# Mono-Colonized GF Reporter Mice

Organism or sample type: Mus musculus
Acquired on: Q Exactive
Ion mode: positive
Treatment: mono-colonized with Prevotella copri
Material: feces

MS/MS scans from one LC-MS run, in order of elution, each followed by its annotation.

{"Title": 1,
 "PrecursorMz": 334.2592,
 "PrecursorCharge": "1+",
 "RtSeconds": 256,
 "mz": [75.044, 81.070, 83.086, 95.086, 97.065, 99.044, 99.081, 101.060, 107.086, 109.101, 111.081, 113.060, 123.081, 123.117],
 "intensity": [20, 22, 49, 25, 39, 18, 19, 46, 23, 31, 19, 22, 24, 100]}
Likely formula C17H32O5 ([M+NH4]+, ion C17H36NO5+).

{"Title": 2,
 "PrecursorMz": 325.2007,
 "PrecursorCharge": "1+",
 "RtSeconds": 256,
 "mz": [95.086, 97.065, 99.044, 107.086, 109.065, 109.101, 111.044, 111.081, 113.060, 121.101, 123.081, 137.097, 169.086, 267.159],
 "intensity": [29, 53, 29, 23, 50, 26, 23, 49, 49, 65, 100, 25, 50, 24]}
The ion is C18H29O5+.

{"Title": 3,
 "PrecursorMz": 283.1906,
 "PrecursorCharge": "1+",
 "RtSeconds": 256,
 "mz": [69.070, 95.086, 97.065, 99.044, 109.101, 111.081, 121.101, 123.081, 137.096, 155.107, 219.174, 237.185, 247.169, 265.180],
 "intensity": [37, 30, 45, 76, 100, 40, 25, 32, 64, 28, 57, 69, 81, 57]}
The ion is C16H27O4+.

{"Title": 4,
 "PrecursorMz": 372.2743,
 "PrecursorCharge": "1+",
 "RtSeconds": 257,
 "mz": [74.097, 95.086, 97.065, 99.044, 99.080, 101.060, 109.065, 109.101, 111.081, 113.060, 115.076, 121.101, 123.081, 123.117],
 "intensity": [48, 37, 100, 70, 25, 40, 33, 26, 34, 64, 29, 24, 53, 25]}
The ion is C20H38NO5+.

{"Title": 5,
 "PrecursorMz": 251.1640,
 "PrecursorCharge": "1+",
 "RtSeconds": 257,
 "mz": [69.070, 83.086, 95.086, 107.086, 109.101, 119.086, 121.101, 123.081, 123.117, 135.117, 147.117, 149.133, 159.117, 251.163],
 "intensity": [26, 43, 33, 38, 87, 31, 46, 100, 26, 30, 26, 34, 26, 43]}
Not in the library, but it fragments like Walleminone (C=C1CC(O)C(O)C(C)C(=O)CC2C1CC2(C)C) offset by -2.0157 = -H2. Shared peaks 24, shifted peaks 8. Ion C15H23O3+, neutral C15H22O3. The formula is firmer than the structure.

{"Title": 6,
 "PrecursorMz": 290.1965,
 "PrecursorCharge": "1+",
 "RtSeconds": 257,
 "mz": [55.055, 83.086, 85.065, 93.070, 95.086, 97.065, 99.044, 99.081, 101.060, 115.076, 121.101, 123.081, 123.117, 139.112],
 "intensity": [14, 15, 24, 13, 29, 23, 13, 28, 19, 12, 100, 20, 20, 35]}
The ion is C14H28NO5+.

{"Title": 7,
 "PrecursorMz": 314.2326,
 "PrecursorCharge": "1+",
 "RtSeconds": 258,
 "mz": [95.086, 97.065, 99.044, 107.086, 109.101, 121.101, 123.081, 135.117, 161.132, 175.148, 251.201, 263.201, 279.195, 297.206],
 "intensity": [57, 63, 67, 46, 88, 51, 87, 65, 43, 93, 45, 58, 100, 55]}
The ion is C17H32NO4+.

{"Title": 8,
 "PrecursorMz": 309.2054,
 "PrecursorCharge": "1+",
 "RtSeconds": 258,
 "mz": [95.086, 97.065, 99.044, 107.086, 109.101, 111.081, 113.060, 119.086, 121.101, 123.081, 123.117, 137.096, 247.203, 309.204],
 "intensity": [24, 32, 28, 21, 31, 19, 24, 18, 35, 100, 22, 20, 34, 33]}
The ion is C18H29O4+.

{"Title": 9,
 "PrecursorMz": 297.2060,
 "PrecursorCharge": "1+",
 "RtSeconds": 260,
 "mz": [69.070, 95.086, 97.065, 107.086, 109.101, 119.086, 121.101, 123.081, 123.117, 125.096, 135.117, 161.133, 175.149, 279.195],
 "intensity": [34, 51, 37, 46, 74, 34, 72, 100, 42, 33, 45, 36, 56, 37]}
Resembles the [M+H]+ spectrum of 7-methylidene-10-oxo-4-propan-2-ylundec-5-enoic acid (C=C(C=CC(CCC(=O)O)C(C)C)CCC(C)=O, m/z 253.1798); the precursor differs by +C2H4O. (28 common, 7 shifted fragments) That gives C17H28O4 ([M+H]+). Treat the relationship as a lead only. May be an in-source fragment of 7.

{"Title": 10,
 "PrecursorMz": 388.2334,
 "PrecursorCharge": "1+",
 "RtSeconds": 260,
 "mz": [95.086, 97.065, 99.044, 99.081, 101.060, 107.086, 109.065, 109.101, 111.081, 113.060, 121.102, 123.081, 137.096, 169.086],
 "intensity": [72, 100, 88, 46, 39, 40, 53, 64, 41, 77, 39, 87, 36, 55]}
Best ion formula, uncertain: C19H34NO7+.

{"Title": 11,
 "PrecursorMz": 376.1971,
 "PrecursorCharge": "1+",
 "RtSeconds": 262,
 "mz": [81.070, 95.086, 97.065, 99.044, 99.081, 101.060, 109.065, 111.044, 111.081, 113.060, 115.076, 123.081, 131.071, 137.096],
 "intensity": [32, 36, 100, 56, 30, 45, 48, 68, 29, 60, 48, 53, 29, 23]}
Likely formula C17H26O8 ([M+NH4]+, ion C17H30NO8+).

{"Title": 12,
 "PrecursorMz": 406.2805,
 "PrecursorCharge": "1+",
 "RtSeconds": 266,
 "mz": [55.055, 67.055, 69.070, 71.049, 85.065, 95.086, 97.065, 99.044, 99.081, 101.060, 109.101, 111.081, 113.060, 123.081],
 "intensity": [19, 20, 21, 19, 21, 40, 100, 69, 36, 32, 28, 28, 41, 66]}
Likely formula C20H36O7 ([M+NH4]+, ion C20H40NO7+).

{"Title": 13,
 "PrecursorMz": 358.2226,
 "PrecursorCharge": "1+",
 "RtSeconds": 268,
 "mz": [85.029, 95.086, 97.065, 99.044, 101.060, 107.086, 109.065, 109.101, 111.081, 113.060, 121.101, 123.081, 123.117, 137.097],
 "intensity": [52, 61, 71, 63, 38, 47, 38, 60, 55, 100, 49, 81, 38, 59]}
Best ion formula, uncertain: C18H32NO6+.

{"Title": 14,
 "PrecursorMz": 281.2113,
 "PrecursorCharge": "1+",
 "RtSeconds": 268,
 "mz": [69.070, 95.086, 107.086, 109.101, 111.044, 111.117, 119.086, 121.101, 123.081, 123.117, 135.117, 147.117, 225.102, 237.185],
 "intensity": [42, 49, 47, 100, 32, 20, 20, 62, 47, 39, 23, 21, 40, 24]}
The ion is C17H29O3+.

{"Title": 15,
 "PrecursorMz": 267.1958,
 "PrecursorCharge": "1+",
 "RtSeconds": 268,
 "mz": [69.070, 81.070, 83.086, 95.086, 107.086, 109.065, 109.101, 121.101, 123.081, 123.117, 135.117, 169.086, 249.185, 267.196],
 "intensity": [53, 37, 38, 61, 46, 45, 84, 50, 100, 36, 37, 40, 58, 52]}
The ion is C16H27O3+.

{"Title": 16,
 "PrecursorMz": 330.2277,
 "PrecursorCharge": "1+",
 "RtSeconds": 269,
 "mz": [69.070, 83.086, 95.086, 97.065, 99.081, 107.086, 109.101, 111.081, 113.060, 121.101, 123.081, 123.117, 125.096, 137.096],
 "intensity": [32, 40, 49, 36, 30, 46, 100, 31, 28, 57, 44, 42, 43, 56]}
Likely formula C17H28O5 ([M+NH4]+, ion C17H32NO5+).

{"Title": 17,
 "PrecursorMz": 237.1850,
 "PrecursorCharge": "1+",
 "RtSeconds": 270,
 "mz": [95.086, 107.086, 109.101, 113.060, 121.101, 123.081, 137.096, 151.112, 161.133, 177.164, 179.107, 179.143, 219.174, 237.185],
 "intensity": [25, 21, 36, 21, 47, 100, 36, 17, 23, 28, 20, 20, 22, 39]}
The ion is C15H25O2+. May be an in-source fragment of 14.

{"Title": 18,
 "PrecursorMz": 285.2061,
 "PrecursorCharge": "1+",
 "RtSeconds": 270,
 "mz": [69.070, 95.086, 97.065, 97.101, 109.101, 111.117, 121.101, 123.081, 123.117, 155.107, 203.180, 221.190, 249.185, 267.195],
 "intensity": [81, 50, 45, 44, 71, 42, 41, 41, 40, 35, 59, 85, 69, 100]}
The ion is C16H29O4+.

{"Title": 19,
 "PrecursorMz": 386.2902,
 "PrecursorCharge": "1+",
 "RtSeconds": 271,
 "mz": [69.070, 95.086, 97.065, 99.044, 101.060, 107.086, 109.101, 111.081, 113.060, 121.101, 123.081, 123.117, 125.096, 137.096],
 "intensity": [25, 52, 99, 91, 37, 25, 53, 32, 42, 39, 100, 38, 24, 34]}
The ion is C21H40NO5+.

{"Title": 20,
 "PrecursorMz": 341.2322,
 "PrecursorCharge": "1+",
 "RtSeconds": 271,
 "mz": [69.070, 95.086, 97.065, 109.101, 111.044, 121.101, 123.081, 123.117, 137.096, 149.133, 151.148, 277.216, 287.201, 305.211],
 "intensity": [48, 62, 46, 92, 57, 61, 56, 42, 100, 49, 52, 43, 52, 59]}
The ion is C19H33O5+.

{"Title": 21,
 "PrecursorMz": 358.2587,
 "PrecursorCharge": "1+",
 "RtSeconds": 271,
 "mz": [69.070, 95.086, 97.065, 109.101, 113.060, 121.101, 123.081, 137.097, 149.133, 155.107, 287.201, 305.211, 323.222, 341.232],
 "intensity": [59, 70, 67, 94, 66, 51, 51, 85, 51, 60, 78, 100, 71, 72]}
The ion is C19H36NO5+.

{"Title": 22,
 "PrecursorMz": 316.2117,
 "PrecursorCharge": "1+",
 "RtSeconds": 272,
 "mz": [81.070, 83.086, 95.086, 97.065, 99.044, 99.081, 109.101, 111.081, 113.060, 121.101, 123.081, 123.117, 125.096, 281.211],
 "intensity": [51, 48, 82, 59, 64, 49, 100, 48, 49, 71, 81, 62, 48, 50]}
Best ion formula, uncertain: C16H30NO5+.

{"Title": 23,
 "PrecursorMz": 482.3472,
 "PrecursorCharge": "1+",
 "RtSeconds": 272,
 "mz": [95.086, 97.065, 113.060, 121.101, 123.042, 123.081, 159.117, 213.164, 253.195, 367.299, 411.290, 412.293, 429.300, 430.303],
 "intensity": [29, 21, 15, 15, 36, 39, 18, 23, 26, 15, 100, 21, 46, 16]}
Likely formula C27H44O6 ([M+NH4]+, ion C27H48NO6+).

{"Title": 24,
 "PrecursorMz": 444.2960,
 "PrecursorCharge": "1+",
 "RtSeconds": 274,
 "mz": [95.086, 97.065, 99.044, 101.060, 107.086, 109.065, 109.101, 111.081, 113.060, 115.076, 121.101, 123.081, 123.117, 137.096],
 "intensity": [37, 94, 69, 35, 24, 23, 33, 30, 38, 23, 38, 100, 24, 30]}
Best ion formula, uncertain: C23H42NO7+.

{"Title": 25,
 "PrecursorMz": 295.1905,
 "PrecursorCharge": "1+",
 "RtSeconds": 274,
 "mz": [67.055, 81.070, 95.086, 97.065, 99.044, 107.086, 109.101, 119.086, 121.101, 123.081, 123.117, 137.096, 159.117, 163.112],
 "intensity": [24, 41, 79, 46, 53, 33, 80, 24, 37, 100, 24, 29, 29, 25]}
The ion is C17H27O4+.

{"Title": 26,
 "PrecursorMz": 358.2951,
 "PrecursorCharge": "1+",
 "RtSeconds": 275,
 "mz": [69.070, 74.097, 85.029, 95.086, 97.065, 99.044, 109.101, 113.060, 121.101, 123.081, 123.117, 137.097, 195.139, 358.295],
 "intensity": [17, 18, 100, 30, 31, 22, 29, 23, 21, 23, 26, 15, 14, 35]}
Best ion formula, uncertain: C20H40NO4+.

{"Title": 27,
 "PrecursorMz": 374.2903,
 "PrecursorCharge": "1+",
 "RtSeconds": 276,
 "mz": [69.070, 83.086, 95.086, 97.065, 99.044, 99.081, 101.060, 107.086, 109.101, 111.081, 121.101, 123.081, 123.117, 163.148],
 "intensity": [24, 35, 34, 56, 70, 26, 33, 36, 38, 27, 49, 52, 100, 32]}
The ion is C20H40NO5+.

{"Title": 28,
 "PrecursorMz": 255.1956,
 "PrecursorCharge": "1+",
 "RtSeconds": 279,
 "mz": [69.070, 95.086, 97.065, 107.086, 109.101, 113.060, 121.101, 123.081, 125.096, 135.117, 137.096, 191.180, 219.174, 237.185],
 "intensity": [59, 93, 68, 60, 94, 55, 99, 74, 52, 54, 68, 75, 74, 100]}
The ion is C15H27O3+.

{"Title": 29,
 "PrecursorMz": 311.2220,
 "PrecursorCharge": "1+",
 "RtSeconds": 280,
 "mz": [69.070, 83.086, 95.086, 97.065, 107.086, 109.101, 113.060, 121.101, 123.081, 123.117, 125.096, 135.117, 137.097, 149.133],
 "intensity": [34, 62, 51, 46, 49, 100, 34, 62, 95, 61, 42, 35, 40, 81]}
The ion is C18H31O4+.

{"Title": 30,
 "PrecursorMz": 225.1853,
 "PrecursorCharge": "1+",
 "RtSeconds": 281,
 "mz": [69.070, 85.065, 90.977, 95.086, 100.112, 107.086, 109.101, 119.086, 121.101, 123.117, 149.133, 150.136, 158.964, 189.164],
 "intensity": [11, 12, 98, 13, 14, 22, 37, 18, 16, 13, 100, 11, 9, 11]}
Likely formula C14H24O2 ([M+H]+, ion C14H25O2+).
